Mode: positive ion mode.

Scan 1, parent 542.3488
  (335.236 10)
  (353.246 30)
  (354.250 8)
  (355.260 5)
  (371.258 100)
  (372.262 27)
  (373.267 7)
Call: Likely formula C32H44O6 ([M+NH4]+, ion C32H48NO6+). Eluted at 19.9 min.
Peak formulas, by exact mass: 335.236: C24H31O+; 353.246: C24H33O2+ (loss of C8H15NO4); 371.258: C24H35O3+ (loss of C8H13NO3)

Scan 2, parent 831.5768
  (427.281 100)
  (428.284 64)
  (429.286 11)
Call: The ion is C50H80NaO8+. Eluted at 25.7 min.
Peak formulas, by exact mass: 427.281: C25H40NaO4+

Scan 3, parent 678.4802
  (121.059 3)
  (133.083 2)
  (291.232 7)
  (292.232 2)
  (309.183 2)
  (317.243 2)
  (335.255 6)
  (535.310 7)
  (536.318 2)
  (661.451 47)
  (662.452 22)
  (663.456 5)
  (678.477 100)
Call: The ion is C35H68NO11+. Eluted at 25.5 min.
Peak formulas, by exact mass: 291.232: C19H31O2+; 309.183: C21H25O2+; 535.310: C26H47O11+ (loss of C9H21N); 661.451: C35H65O11+ (loss of NH3); 678.477: C35H68NO11+ (precursor)

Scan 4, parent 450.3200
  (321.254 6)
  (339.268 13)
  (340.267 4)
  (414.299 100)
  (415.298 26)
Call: Putatively glycodeoxycholic acid (C26H43NO5, [M+H]+): OC1CC2C(CCC3CC(O)CCC32C)C2CCC(C(C)CCC(=O)NCC(=O)O)C12C The spectrum does not separate it from Glycohyodeoxycholic acid (CC(CCC(=O)NCC(=O)O)C1CCC2C3CC(O)C4CC(O)CCC4(C)C3CCC12C). Eluted at 16.8 min.
Peak formulas, by exact mass: 339.268: C24H35O+ (loss of C2H9NO4); 414.299: C26H40NO3+ (loss of 2 H2O)

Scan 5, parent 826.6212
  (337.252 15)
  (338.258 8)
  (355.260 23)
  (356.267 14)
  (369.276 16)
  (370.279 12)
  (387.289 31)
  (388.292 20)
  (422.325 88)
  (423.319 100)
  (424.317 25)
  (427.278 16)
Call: The ion is C50H84NO8+. Another ion of the same compound would help confirm this. Eluted at 25.7 min.
Peak formulas, by exact mass: 337.252: C24H33O+; 387.289: C25H39O3+; 422.325: C25H44NO4+; 424.317: C25H44O5+•

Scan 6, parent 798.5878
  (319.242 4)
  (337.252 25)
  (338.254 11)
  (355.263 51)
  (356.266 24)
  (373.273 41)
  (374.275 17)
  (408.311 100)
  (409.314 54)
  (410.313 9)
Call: The ion is C48H80NO8+. Another ion of the same compound would help confirm this. Eluted at 20.5 min.
Peak formulas, by exact mass: 319.242: C24H31+; 337.252: C24H33O+; 355.263: C24H35O2+; 373.273: C24H37O3+; 408.311: C24H42NO4+; 410.313: C20H44NO7+

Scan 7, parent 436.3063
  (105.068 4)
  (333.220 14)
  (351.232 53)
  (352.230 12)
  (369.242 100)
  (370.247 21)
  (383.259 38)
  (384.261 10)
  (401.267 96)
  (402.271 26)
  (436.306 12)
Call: Likely formula C25H38O5 ([M+NH4]+, ion C25H42NO5+). Eluted at 19.2 min.
Peak formulas, by exact mass: 333.220: C24H29O+ (loss of CH13NO4); 351.232: C24H31O2+ (loss of CH11NO3); 369.242: C24H33O3+ (loss of CH9NO2); 383.259: C25H35O3+ (loss of 2 H2O + NH3); 401.267: C25H37O4+ (loss of H2O + NH3); 436.306: C25H42NO5+ (precursor)

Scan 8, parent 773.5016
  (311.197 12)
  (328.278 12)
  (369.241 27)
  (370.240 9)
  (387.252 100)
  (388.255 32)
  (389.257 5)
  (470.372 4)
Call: The ion is C48H69O8+. Eluted at 17.2 min.
Peak formulas, by exact mass: 328.278: C23H36O+•; 369.241: C24H33O3+; 387.252: C24H35O4+

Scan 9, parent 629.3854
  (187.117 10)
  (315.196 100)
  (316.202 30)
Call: The ion is C40H53O6+. Eluted at 22.0 min.
Peak formulas, by exact mass: 315.196: C20H27O3+; 316.202: C20H28O3+•

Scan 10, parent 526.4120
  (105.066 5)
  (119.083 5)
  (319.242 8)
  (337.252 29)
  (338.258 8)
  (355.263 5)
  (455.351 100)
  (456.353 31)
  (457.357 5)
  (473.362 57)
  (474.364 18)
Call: Likely formula C30H52O6 ([M+NH4]+, ion C30H56NO6+). Eluted at 25.0 min.
Ranked candidates for C30H52O6 [M+NH4]+: CCCCOCCOC(=O)CCC(C)C1CCC2C3C(O)CC4CC(O)CCC4(C)C3CC(O)C12C: 0.30; CC(CCC(=O)O)C1CCC2C3C(O)CC4CC(O)CC(C(C)OC(C)(C)C)C4(C)C3CC(O)C12C: 0.09; CCCCOC(C)OC(=O)CCC(C)C1CCC2C3C(O)CC4CC(O)CCC4(C)C3CC(O)C12C: 0.05; not listed: 0.56
Peak formulas, by exact mass: 455.351: C30H47O3+ (loss of H9NO3); 473.362: C30H49O4+ (loss of 2 H2O + NH3)

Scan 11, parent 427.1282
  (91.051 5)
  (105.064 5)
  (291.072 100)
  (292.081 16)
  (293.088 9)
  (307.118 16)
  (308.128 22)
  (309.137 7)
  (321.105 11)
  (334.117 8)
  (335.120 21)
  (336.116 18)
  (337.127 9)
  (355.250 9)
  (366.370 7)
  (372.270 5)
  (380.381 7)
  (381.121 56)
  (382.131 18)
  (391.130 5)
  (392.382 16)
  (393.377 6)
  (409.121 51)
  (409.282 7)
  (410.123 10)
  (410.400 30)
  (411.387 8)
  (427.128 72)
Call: Best formula C15H16F2N8O5 as [M+H]+; not identified further. Eluted at 21.7 min.
Peak formulas, by exact mass: 91.051: C2H7N2O2+; 309.137: C12H15F2N8+ (loss of C3H2O5); 334.117: C14H16N5O5+ (loss of CHF2N3); 337.127: C13H17N6O5+ (loss of C2F2N2); 381.121: C14H16FN7O5+•; 382.131: C14H16F2N8O3+•; 409.121: C15H15F2N8O4+ (loss of H2O); 427.128: C15H17F2N8O5+ (precursor)

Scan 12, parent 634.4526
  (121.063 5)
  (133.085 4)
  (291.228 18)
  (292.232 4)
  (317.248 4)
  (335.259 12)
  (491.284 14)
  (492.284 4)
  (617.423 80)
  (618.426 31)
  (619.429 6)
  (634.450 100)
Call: The ion is C33H64NO10+. Eluted at 25.5 min.
Peak formulas, by exact mass: 317.248: C21H33O2+; 335.259: C21H35O3+; 491.284: C24H43O10+ (loss of C9H21N); 492.284: C23H42NO10+ (loss of C10H22); 617.423: C33H61O10+ (loss of NH3); 634.450: C33H64NO10+ (precursor)

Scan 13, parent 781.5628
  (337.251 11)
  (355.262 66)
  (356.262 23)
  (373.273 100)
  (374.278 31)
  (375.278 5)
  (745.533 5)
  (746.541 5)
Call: The ion is C48H77O8+. Class: Steroids and steroid derivatives. Eluted at 19.4 min.
Peak formulas, by exact mass: 337.251: C24H33O+; 355.262: C24H35O2+; 373.273: C24H37O3+

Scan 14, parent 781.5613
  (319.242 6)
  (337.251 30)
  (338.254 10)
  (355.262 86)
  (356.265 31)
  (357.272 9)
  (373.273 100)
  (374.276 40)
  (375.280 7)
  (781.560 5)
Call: The ion is C48H77O8+. Eluted at 20.5 min.
Peak formulas, by exact mass: 319.242: C24H31+; 337.251: C24H33O+; 355.262: C24H35O2+; 373.273: C24H37O3+; 781.560: C48H77O8+ (precursor)

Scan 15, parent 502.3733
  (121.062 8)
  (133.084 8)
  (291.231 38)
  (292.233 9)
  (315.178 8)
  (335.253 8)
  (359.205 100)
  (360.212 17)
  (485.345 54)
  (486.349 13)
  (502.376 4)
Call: Likely formula C27H48O7 ([M+NH4]+, ion C27H52NO7+). Eluted at 25.9 min.
Ranked candidates for C27H48O7 [M+NH4]+: CCCCCCC(C)(C)c1ccc(OCCOCCOCCOCCOCCOCCO)cc1: 0.16; CCCCCCCCCc1ccc(OCCOCCOCCOCCOCCOCCO)cc1: 0.04; not listed: 0.80
Peak formulas, by exact mass: 315.178: C16H27O6+ (loss of C11H25NO); 359.205: C18H31O7+ (loss of C9H21N); 485.345: C27H49O7+ (loss of NH3); 502.376: C27H52NO7+ (precursor)

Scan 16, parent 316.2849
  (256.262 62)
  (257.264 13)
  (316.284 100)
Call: Likely formula C18H37NO3 ([M+H]+, ion C18H38NO3+). Eluted at 17.3 min.
Peak formulas, by exact mass: 256.262: C16H34NO+ (loss of C2H4O2); 316.284: C18H38NO3+ (precursor)

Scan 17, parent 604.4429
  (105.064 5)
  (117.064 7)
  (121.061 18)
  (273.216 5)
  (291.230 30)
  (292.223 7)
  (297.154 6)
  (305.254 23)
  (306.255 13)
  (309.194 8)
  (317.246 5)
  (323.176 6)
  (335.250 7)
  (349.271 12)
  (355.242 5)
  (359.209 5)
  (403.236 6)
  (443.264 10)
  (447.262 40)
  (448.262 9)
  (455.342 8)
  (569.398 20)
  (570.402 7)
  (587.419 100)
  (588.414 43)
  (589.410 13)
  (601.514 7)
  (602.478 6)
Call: The ion is C32H62NO9+. Eluted at 26.7 min.
Peak formulas, by exact mass: 297.154: C12H25O8+; 306.255: C20H34O2+•; 317.246: C21H33O2+; 359.209: C18H31O7+; 403.236: C20H35O8+; 447.262: C22H39O9+ (loss of C10H23N); 587.419: C32H59O9+ (loss of NH3); 588.414: C31H58NO9+ (loss of CH4)

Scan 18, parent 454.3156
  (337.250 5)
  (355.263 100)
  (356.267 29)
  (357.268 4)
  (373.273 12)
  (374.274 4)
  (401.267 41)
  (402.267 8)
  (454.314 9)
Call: Likely formula C25H40O6 ([M+NH4]+, ion C25H44NO6+). Class: Steroids and steroid derivatives. Eluted at 19.4 min.
Ranked candidates for C25H40O6 [M+NH4]+: CC(CCC(=O)O)C1CCC2C3C(O)CC4CC(OC=O)CCC4(C)C3CC(O)C12C (in silico): 0.08; CC(CC(C(=O)O)C(=O)O)C1CCC2C3CCC4CC(O)CCC4(C)C3CC(O)C12C: 0.06; not listed: 0.86
Peak formulas, by exact mass: 355.263: C24H35O2+ (loss of CH9NO4); 373.273: C24H37O3+ (loss of CH7NO3); 401.267: C25H37O4+ (loss of 2 H2O + NH3); 454.314: C25H44NO6+ (precursor)

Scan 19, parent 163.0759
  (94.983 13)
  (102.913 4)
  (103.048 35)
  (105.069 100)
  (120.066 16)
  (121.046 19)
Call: Likely formula C10H10O2 ([M+H]+, ion C10H11O2+). Eluted at 24.2 min.
Ranked candidates for C10H10O2 [M+H]+: Safrole, C=CCc1ccc2c(c1)OCO2: 0.37; Isosafrole, CC=Cc1ccc2c(c1)OCO2: 0.05; 7,8-dihydro-6H-cyclopenta[g][1,3]benzodioxole, c1cc2c(c3c1CCC3)OCO2: 0.03; not listed: 0.55
Peak formulas, by exact mass: 105.069: C8H9+ (loss of C2H2O2)

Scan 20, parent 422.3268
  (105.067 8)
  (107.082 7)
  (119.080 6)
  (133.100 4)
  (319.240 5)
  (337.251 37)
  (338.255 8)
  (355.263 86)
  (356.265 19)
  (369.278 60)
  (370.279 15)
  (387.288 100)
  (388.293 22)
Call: Likely formula C25H40O4 ([M+NH4]+, ion C25H44NO4+). Eluted at 25.7 min.
Ranked candidates for C25H40O4 [M+NH4]+: COC(=O)CCC(C)C1CCC2C3CCC4CC(=O)CCC4(C)C3CC(O)C12C: 0.24; 7b-Hydroxy-3-oxo-5b-cholan-24-oate, COC(=O)CCC(C)C1CCC2C3C(O)CC4CC(=O)CCC4(C)C3CCC12C: 0.09; COC(=O)CCC(C)C1CCC2C3CCC4CC(O)CCC4(C)C3C3OC3C12C: 0.08; COC(=O)CCC(C)C1CCC2C3CCC4CC(O)CCC4(C)C34OC4CC12C: 0.06; not listed: 0.53
Peak formulas, by exact mass: 319.240: C24H31+ (loss of CH13NO4); 337.251: C24H33O+ (loss of CH11NO3); 355.263: C24H35O2+ (loss of CH9NO2); 369.278: C25H37O2+ (loss of 2 H2O + NH3); 387.288: C25H39O3+ (loss of H2O + NH3)

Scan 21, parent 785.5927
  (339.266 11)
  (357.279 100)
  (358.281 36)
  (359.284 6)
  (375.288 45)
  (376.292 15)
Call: Tentative composition C48H81O8+. Eluted at 18.2 min.
Peak formulas, by exact mass: 339.266: C24H35O+; 357.279: C24H37O2+; 375.288: C24H39O3+

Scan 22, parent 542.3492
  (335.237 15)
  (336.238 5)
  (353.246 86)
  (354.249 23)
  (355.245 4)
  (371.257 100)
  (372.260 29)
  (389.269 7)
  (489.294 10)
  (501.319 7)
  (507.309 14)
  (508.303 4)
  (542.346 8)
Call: Likely formula C32H44O6 ([M+NH4]+, ion C32H48NO6+). Eluted at 21.9 min.
Peak formulas, by exact mass: 335.237: C24H31O+; 353.246: C24H33O2+ (loss of C8H15NO4); 371.257: C24H35O3+ (loss of C8H13NO3); 389.269: C24H37O4+ (loss of C8H11NO2); 501.319: C30H45O6+ (loss of C2H3N); 507.309: C32H43O5+ (loss of H2O + NH3); 508.303: C31H42NO5+ (loss of CH6O); 542.346: C32H48NO6+ (precursor)

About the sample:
The study covers: Salinispora, Pseudomonas stutzeri, Pseudomonas plecoglossicida, Bacillus velezensis
Instrument: micrOTOF-Q II
Preparation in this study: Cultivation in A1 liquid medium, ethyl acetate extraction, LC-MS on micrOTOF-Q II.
Extract: ethyl acetate
Medium: A1 liquid medium
Material: culture extract
Data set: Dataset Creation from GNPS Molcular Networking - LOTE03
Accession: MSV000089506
